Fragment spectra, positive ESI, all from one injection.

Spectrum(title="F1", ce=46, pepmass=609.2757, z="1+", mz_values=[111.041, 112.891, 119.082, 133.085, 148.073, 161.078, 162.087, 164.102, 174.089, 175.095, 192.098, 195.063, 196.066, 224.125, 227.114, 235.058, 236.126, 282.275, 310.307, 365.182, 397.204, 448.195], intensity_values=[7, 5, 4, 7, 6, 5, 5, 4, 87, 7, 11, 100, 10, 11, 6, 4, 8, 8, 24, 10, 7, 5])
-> Level 3: C33H40N2O9 | [M+H]+ | Reserpine or isomer | COC(=O)C1C2CC3c4[nH]c5cc(OC)ccc5c4CCN3CC2CC(OC(=O)c2cc(OC)c(OC)c(OC)c2)C1OC. Class: Alkaloids and derivatives / Yohimbine alkaloids. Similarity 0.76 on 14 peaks. RT = 1.9 min.
Fragment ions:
  448.195 C23H30NO8+
  365.182 C22H25N2O3+
  236.126 C13H18NO3+
  224.125 C12H18NO3+
  195.063 C10H11O4+
  174.089 C11H12NO+

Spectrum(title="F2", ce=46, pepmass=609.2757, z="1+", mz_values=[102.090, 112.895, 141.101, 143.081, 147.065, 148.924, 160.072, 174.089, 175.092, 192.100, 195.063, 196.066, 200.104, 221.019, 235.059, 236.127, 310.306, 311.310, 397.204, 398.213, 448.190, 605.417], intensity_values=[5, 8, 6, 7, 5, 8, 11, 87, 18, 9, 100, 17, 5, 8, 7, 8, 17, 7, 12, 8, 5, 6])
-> Level 3: C33H40N2O9 | [M+H]+ | Reserpine or isomer | COC(=O)C1C2CC3c4[nH]c5cc(OC)ccc5c4CCN3CC2CC(OC(=O)c2cc(OC)c(OC)c(OC)c2)C1OC. Belongs to Yohimbine alkaloids. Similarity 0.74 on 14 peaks. RT = 2.1 min.
Fragment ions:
  398.213 C20H32NO7+
  236.127 C13H18NO3+
  195.063 C10H11O4+
  192.100 C11H14NO2+
  174.089 C11H12NO+

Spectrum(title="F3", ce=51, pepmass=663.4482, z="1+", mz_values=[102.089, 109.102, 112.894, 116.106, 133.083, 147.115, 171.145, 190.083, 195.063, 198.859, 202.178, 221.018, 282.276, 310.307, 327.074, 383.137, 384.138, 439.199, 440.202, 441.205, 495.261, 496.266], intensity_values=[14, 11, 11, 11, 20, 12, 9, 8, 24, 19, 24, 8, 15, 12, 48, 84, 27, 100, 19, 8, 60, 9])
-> Ion formula C42H64O4P+; adduct and structure open. (p = 0.98). RT = 1.6 min.
Fragment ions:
  495.261 C30H40O4P+
  439.199 C26H32O4P+
  383.137 C22H24O4P+
  327.074 C18H16O4P+
  147.115 C11H15+

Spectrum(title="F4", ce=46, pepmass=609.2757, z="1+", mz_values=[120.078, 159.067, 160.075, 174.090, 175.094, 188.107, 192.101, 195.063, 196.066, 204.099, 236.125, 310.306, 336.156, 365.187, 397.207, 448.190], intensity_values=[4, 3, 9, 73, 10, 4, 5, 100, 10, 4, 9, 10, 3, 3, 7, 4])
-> Level 3: C33H40N2O9 | [M+H]+ | Reserpine or isomer | COC(=O)C1C2CC3c4[nH]c5cc(OC)ccc5c4CCN3CC2CC(OC(=O)c2cc(OC)c(OC)c(OC)c2)C1OC. Compound class: Alkaloids and derivatives / Yohimbine alkaloids. RT = 1.8 min.
Fragment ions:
  397.207 C23H29N2O4+
  336.156 C21H22NO3+
  204.099 C12H14NO2+
  195.063 C10H11O4+
  192.101 C11H14NO2+
  174.090 C11H12NO+
  160.075 C10H10NO+

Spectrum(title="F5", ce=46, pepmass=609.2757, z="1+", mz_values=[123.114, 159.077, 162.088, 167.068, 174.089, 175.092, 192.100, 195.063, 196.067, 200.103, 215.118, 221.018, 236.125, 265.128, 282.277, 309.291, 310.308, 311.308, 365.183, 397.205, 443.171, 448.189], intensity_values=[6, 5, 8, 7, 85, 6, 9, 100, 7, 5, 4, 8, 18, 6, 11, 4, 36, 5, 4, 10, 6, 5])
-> C33H40N2O9, [M+H]+: Reserpine or an isomer (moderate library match). COC(=O)C1C2CC3c4[nH]c5cc(OC)ccc5c4CCN3CC2CC(OC(=O)c2cc(OC)c(OC)c(OC)c2)C1OC. Class: Yohimbine alkaloids. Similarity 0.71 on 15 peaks. RT = 0.3 min.
Fragment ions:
  365.183 C22H25N2O3+
  236.125 C13H18NO3+
  195.063 C10H11O4+
  192.100 C11H14NO2+
  174.089 C11H12NO+

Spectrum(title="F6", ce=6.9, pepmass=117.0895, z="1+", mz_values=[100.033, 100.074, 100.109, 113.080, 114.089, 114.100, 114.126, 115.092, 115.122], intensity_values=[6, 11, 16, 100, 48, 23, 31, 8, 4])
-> Unassigned. RT = 2.0 min

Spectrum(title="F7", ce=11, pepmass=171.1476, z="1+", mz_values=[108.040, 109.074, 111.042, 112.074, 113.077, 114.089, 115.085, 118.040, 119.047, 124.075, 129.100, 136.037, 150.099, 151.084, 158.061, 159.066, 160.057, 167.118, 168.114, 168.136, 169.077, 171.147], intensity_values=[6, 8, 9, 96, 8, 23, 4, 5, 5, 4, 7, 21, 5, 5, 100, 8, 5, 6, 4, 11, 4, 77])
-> Unknown. RT = 1.5 min

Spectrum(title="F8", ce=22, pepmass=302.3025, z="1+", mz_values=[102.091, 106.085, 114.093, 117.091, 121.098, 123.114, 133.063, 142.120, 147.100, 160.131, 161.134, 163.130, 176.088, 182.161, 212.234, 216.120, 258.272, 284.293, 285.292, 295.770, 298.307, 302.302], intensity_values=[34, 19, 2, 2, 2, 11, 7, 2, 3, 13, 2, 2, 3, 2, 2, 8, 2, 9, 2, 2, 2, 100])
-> Ion formula C18H40NO2+; adduct and structure open. (p = 0.93). RT = 1.2 min.
Fragment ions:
  302.302 C18H40NO2+ (precursor)
  284.293 C18H38NO+ loss of H2O
  160.131 C8H18NO2+
  117.091 C6H13O2+

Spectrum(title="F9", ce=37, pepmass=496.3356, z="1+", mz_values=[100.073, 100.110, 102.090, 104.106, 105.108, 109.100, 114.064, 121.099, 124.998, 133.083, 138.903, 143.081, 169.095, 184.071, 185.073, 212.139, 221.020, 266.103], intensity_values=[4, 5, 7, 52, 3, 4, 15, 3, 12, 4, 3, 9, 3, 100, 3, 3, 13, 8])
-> [M+H]+ of LPC 16:0, C24H50NO7P (rule-based lipid annotation). Branching and the place of the chain on the backbone are not determined. RT = 3.9 min.
Fragment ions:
  221.020 C7H10O6P+
  184.071 C5H15NO4P+
  124.998 C2H6O4P+
  104.106 C5H14NO+
  102.090 C5H12NO+
  100.110 C6H14N+

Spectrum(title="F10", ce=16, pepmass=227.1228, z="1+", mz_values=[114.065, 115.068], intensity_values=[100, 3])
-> Ion formula C8H15N6O2+; adduct and structure open. (p = 0.97). RT = 3.1 min.
Fragment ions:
  114.065 C4H8N3O+

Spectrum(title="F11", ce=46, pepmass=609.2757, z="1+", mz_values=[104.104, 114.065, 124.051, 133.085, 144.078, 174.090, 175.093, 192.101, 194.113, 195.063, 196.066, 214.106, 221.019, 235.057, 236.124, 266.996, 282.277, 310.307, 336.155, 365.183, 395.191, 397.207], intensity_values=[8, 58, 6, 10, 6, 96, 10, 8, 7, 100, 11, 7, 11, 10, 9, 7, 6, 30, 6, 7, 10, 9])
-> [M+H]+ of C33H40N2O9: Reserpine, COC(=O)C1C2CC3c4[nH]c5cc(OC)ccc5c4CCN3CC2CC(OC(=O)c2cc(OC)c(OC)c(OC)c2)C1OC, or an isomer much like it. (p = 0.94). RT = 3.6 min.
Fragment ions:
  395.191 C23H27N2O4+
  365.183 C22H25N2O3+
  336.155 C21H22NO3+
  235.057 C12H11O5+
  221.019 C9H5N2O5+
  214.106 C10H16NO4+
  195.063 C10H11O4+
  192.101 C11H14NO2+
  174.090 C11H12NO+
Candidates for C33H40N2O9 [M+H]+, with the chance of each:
  Reserpine, COC(=O)C1C2CC3c4[nH]c5cc(OC)ccc5c4CCN3CC2CC(OC(=O)c2cc(OC)c(OC)c(OC)c2)C1OC (0.36)
  Methoserpidine, COC(=O)C1C2CC3c4[nH]c5ccc(OC)cc5c4CCN3CC2CC(OC(=O)c2cc(OC)c(OC)c(OC)c2)C1OC (0.12)
  other (0.52)

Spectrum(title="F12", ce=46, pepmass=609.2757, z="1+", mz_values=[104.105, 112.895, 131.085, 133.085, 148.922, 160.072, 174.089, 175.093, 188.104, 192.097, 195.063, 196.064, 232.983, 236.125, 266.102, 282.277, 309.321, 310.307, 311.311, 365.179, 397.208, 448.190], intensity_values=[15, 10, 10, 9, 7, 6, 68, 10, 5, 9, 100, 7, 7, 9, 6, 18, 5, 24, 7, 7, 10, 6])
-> [M+H]+ of C33H40N2O9. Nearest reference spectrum Reserpine, COC(=O)C1C2CC3c4[nH]c5cc(OC)ccc5c4CCN3CC2CC(OC(=O)c2cc(OC)c(OC)c(OC)c2)C1OC; the fit is partial, so an isomer is as likely. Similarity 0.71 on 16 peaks. RT = 2.6 min.
Fragment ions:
  397.208 C23H29N2O4+
  236.125 C13H18NO3+
  195.063 C10H11O4+
  174.089 C11H12NO+

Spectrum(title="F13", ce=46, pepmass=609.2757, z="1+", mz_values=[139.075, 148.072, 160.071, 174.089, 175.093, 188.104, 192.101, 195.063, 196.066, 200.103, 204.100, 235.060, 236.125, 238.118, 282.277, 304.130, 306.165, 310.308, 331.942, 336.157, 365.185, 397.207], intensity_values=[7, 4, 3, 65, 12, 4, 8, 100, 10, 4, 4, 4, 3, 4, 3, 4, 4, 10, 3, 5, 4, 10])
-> Formula C33H40N2O9, ion [M+H]+. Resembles Reserpine (COC(=O)C1C2CC3c4[nH]c5cc(OC)ccc5c4CCN3CC2CC(OC(=O)c2cc(OC)c(OC)c(OC)c2)C1OC) but not peak for peak; possibly an isomer. (Yohimbine alkaloids). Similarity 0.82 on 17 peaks. RT = 1.6 min.
Fragment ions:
  365.185 C27H25O+
  336.157 C21H22NO3+
  304.130 C20H18NO2+
  204.100 C12H14NO2+
  195.063 C10H11O4+
  192.101 C11H14NO2+
  174.089 C11H12NO+

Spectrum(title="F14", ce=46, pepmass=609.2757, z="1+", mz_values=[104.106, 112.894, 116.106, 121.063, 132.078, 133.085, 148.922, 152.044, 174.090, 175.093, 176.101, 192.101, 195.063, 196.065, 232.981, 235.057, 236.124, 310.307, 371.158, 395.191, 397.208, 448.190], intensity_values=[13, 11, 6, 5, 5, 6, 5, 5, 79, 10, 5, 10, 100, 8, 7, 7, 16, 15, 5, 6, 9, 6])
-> [M+H]+ of C33H40N2O9: Reserpine, COC(=O)C1C2CC3c4[nH]c5cc(OC)ccc5c4CCN3CC2CC(OC(=O)c2cc(OC)c(OC)c(OC)c2)C1OC, or an isomer much like it. (p = 0.95). RT = 2.2 min.
Fragment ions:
  448.190 C23H30NO8+
  397.208 C23H29N2O4+
  371.158 C20H23N2O5+
  195.063 C10H11O4+
  192.101 C11H14NO2+
  174.090 C11H12NO+
  121.063 C8H9O+
  116.106 C6H14NO+
  104.106 C5H14NO+
Candidates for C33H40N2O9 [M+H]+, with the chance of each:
  Reserpine, COC(=O)C1C2CC3c4[nH]c5cc(OC)ccc5c4CCN3CC2CC(OC(=O)c2cc(OC)c(OC)c(OC)c2)C1OC (0.36)
  Methoserpidine, COC(=O)C1C2CC3c4[nH]c5ccc(OC)cc5c4CCN3CC2CC(OC(=O)c2cc(OC)c(OC)c(OC)c2)C1OC (0.12)
  other (0.52)

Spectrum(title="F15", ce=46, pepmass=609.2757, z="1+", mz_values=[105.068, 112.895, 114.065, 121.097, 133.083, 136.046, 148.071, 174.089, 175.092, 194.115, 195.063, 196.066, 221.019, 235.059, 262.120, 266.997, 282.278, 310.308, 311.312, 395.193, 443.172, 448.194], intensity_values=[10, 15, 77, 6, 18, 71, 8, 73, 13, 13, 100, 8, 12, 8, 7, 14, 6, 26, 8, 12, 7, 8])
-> [M+H]+ of C33H40N2O9: Reserpine, COC(=O)C1C2CC3c4[nH]c5cc(OC)ccc5c4CCN3CC2CC(OC(=O)c2cc(OC)c(OC)c(OC)c2)C1OC, or an isomer much like it. (p = 0.91). RT = 3.1 min.
Fragment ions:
  448.194 C23H30NO8+
  395.193 C23H27N2O4+
  262.120 C18H16NO+
  235.059 C12H11O5+
  195.063 C10H11O4+
  174.089 C11H12NO+
  121.097 C4H13N2O2+
  105.068 C8H9+
Candidates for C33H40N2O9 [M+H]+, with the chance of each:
  Reserpine, COC(=O)C1C2CC3c4[nH]c5cc(OC)ccc5c4CCN3CC2CC(OC(=O)c2cc(OC)c(OC)c(OC)c2)C1OC (0.22)
  Methoserpidine, COC(=O)C1C2CC3c4[nH]c5ccc(OC)cc5c4CCN3CC2CC(OC(=O)c2cc(OC)c(OC)c(OC)c2)C1OC (0.12)
  other (0.66)

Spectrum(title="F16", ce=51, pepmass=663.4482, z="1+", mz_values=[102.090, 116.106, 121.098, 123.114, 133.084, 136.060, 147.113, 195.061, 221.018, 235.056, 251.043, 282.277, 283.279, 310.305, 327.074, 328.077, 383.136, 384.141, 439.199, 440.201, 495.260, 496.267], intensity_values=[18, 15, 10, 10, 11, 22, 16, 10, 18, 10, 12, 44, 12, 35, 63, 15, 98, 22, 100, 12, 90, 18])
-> Ion formula C42H64O4P+; adduct and structure open. (p = 0.99). RT = 0.3 min.
Fragment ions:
  496.267 C30H41O4P+•
  495.260 C30H40O4P+
  439.199 C26H32O4P+
  383.136 C22H24O4P+
  327.074 C18H16O4P+
Candidates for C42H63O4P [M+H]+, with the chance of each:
  Tris(2,4-di-tert-butylphenyl)phosphate, CC(C)(C)c1ccc(OP(=O)(Oc2ccc(C(C)(C)C)cc2C(C)(C)C)Oc2ccc(C(C)(C)C)cc2C(C)(C)C)c(C(C)(C)C)c1 (0.10)
  other (0.90)

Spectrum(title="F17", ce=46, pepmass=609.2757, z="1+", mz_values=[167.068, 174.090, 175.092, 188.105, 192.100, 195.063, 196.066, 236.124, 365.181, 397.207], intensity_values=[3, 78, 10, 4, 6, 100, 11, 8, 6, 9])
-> [M+H]+, C33H40N2O9, COc1ccc2c3c([nH]c2c1)C1CC2C(CC(OC(=O)c4cc(OC)c(OC)c(OC)c4)C(OC)C2C(=O)OC)CN1CC3, Reserpine [level 2]. Compound class: Alkaloids and derivatives / Yohimbine alkaloids. RT = 1.2 min.
Fragment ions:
  397.207 C23H29N2O4+
  365.181 C22H25N2O3+
  195.063 C10H11O4+ (*C(=O)c1cc(OC)c(OC)c(OC)c1)
  192.100 C11H14NO2+
  188.105 C12H14NO+
  174.090 C11H12NO+
  167.068 C9H11O3+ (*c1cc(OC)c(OC)c(OC)c1)

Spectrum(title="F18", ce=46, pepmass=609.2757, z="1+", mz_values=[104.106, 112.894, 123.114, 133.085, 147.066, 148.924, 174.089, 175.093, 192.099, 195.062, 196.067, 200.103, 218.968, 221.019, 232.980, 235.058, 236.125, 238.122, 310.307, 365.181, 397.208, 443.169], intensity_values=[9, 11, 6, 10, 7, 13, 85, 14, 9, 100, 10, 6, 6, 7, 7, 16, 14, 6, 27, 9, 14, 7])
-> Tentative: Reserpine (C33H40N2O9, [M+H]+), COC(=O)C1C2CC3c4[nH]c5cc(OC)ccc5c4CCN3CC2CC(OC(=O)c2cc(OC)c(OC)c(OC)c2)C1OC, or a close isomer. (Alkaloids and derivatives / Yohimbine alkaloids). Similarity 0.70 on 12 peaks. RT = 2.4 min.
Fragment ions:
  397.208 C23H29N2O4+
  365.181 C22H25N2O3+
  195.062 C10H11O4+
  174.089 C11H12NO+

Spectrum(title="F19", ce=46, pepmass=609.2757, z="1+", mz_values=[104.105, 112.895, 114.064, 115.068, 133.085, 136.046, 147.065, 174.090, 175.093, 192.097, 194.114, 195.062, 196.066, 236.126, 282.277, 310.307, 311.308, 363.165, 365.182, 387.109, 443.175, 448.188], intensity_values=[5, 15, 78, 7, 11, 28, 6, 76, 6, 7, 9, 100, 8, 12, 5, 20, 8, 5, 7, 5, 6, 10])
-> [M+H]+ of C33H40N2O9: Reserpine, COC(=O)C1C2CC3c4[nH]c5cc(OC)ccc5c4CCN3CC2CC(OC(=O)c2cc(OC)c(OC)c(OC)c2)C1OC, or an isomer much like it. (p = 0.93). RT = 2.9 min.
Fragment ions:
  448.188 C30H26NO3+
  365.182 C22H25N2O3+
  236.126 C13H18NO3+
  195.062 C10H11O4+
  174.090 C11H12NO+
  147.065 C6H11O4+
Candidates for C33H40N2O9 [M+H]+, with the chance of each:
  Reserpine, COC(=O)C1C2CC3c4[nH]c5cc(OC)ccc5c4CCN3CC2CC(OC(=O)c2cc(OC)c(OC)c(OC)c2)C1OC (0.35)
  Methoserpidine, COC(=O)C1C2CC3c4[nH]c5ccc(OC)cc5c4CCN3CC2CC(OC(=O)c2cc(OC)c(OC)c(OC)c2)C1OC (0.12)
  other (0.53)

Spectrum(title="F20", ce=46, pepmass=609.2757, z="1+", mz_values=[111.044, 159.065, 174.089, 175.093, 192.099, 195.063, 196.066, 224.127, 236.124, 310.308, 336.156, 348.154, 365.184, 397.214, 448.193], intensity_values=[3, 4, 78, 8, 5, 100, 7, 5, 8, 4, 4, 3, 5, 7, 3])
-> Level 2: Reserpine | C33H40N2O9 | [M+H]+ | COC(=O)C1C2CC3c4[nH]c5cc(OC)ccc5c4CCN3CC2CC(OC(=O)c2cc(OC)c(OC)c(OC)c2)C1OC. Compound class: Yohimbine alkaloids. RT = 1.4 min.
Fragment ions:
  448.193 C23H30NO8+
  365.184 C22H25N2O3+
  336.156 C21H22NO3+
  224.127 C12H18NO3+
  195.063 C10H11O4+ (*C(=O)c1cc(OC)c(OC)c(OC)c1)
  174.089 C11H12NO+
  111.044 C6H7O2+

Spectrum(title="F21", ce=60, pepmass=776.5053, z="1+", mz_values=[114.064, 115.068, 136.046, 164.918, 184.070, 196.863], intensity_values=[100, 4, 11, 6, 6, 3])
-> Not annotated. RT = 3.1 min

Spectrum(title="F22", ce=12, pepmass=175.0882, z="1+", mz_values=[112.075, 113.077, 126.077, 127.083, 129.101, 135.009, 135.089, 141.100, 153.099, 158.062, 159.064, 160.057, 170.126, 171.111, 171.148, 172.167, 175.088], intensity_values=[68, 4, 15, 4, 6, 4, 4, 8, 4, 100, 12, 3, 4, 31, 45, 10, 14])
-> Unassigned. RT = 1.9 min

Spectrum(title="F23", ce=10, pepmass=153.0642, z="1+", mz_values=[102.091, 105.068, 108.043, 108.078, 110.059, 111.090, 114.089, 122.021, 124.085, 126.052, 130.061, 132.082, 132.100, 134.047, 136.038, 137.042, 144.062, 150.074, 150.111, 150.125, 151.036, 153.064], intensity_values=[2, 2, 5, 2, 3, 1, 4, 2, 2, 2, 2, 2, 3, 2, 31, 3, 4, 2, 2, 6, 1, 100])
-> Ion formula C7H9N2O2+; adduct and structure open. (p = 0.99). RT = 1.6 min.
Fragment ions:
  153.064 C7H9N2O2+ (precursor)
  136.038 C7H6NO2+ loss of NH3
  110.059 C6H8NO+ loss of HNCO
  108.043 C6H6NO+ loss of CH3NO
Candidates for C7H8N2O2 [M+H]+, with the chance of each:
  N1-Methyl-4-pyridone-3-carboxamide, Cn1ccc(=O)c(C(N)=O)c1 (0.25)
  other (0.75)

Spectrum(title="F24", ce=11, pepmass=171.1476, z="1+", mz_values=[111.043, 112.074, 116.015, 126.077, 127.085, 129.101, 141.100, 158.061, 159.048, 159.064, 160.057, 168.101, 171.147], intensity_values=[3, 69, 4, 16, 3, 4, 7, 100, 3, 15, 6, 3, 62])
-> No annotation. RT = 1.9 min

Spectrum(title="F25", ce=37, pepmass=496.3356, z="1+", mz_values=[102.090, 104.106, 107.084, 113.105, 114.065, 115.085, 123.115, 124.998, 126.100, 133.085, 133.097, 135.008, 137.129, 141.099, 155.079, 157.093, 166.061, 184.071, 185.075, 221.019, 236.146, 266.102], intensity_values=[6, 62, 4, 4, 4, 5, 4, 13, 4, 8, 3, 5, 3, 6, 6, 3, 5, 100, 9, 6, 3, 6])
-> LPC 16:0, C24H50NO7P, [M+H]+; lysophosphatidylcholine by its class-specific fragments. The spectrum gives chain length, not branching or attachment site. RT = 4.1 min.
Fragment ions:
  221.019 C7H10O6P+
  184.071 C5H15NO4P+
  166.061 C5H13NO3P+
  123.115 C9H15+
  104.106 C5H14NO+
  102.090 C5H12NO+

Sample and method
Organism or sample type: Homo sapiens
Instrument: Agilent 6550 QTOF
Clinical group: unexplained infertility
Method: HILIC positive mode
Material: follicular fluid
Sample: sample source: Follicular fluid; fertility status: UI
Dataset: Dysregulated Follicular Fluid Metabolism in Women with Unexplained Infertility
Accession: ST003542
